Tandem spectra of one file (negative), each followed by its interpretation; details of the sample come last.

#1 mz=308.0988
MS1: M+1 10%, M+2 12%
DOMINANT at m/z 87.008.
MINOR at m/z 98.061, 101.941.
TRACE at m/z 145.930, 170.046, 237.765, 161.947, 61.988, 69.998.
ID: Likely formula C11H19NO9 ([M-H]-, ion C11H18NO9-). Likely class: Organooxygen compounds. Eluted at 263 s. Collision energy 35.
Ranked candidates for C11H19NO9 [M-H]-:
30% N-acetylneuraminate, CC(=O)NC1C(O)CC(O)(C(=O)O)OC1C(O)C(O)CO
10% Aceneuramic acid, CC(=O)NC(C(O)CC(=O)C(=O)O)C(O)C(O)C(O)CO
60% other
Annotated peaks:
m/z 170.046 C7H8NO4-
m/z 98.061 C5H8NO-
m/z 87.008 C3H3O3-

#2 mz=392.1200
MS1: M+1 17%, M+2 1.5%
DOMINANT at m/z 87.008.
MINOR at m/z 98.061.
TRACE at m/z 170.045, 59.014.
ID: Likely formula C15H23NO11 ([M-H]-, ion C15H22NO11-). Eluted at 266 s. Collision energy 35.
Ranked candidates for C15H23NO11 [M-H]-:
18% CC(=O)NC1C(O)CC(O)(C(=O)O)OC1C(O)C(COC(C)=O)OC(C)=O
12% CC(=O)NC1C(O)CC(O)(C(=O)O)OC1C(OC(C)=O)C(O)COC(C)=O
3% CC(=O)NC(C(O)CC(=O)C(=O)O)C(O)C(OC(C)=O)C(O)COC(C)=O
67% other
Annotated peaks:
m/z 170.045 C7H8NO4-
m/z 98.061 C5H8NO-
m/z 87.008 C3H3O3-

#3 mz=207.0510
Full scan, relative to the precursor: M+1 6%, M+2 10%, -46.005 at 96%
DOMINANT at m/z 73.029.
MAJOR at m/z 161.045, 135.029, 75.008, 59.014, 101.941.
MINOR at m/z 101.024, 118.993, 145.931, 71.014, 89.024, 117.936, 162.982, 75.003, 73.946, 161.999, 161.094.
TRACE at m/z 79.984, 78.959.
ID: The ion is C7H11O7-. Eluted at 265 s. Collision energy 35.
Annotated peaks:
m/z 161.045 C6H9O5- (loss of CH2O2)
m/z 135.029 C4H7O5- (loss of C3H4O2)
m/z 101.024 C4H5O3-
m/z 89.024 C3H5O3-
m/z 75.008 C2H3O3-
m/z 73.029 C3H5O2-
m/z 71.014 C3H3O2-
m/z 59.014 C2H3O2-

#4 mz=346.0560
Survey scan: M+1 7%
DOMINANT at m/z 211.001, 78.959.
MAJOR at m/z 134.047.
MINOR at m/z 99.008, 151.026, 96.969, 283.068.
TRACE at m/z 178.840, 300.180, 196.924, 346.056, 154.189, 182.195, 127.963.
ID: The ion is C10H13N5O7P-. Eluted at 267 s. Collision energy 35.
Annotated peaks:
m/z 346.056 C10H13N5O7P- precursor
m/z 211.001 C5H8O7P-
m/z 151.026 C5H3N4O2-
m/z 134.047 C5H4N5-
m/z 99.008 C4H3O3-
m/z 96.969 H2O4P-
m/z 78.959 O3P-

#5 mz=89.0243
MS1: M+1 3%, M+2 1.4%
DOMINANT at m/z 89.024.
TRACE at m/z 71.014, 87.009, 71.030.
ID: The ion is C3H5O3-. Eluted at 264 s. Collision energy 35.
Ranked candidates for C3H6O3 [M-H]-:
30% Lactic acid, CC(O)C(=O)O
4% Dihydroxyacetone, O=C(CO)CO
4% 1,1-dihydroxypropan-2-one, CC(=O)C(O)O
62% other
Annotated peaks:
m/z 89.024 C3H5O3- precursor
m/z 71.014 C3H3O2- (loss of H2O)

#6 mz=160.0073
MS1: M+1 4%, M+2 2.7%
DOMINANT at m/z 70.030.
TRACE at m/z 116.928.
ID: Likely formula C5H7NO3S ([M-H]-, ion C5H6NO3S-). Eluted at 264 s. Collision energy 35.
Annotated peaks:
m/z 70.030 C3H4NO- (loss of C2H2O2S)

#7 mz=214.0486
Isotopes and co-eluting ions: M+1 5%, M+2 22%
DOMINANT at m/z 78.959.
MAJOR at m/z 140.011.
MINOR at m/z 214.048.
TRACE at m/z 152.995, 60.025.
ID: The ion is C5H13NO6P-. Eluted at 264 s. Collision energy 35.
Annotated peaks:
m/z 214.048 C5H13NO6P- precursor
m/z 152.995 C3H6O5P- (loss of C2H7NO)
m/z 140.011 C2H7NO4P- (loss of C3H6O2)
m/z 78.959 O3P-

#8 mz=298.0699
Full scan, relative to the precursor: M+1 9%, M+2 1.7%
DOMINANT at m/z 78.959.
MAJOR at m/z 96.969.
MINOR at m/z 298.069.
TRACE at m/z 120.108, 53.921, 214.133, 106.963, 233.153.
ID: The ion is C9H17NO8P-. Eluted at 267 s. Collision energy 35.
Annotated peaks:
m/z 298.069 C9H17NO8P- precursor
m/z 96.969 H2O4P-
m/z 78.959 O3P-

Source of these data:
Organism or sample type: Homo sapiens
Acquired on: Thermo Fusion Tribrid Orbitrap
Study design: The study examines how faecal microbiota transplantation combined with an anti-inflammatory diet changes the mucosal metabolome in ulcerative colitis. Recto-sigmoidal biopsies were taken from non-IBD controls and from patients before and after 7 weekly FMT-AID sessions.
Treatment: none (non-IBD control)
Material: colon biopsy
Clinical group: non-IBD control
This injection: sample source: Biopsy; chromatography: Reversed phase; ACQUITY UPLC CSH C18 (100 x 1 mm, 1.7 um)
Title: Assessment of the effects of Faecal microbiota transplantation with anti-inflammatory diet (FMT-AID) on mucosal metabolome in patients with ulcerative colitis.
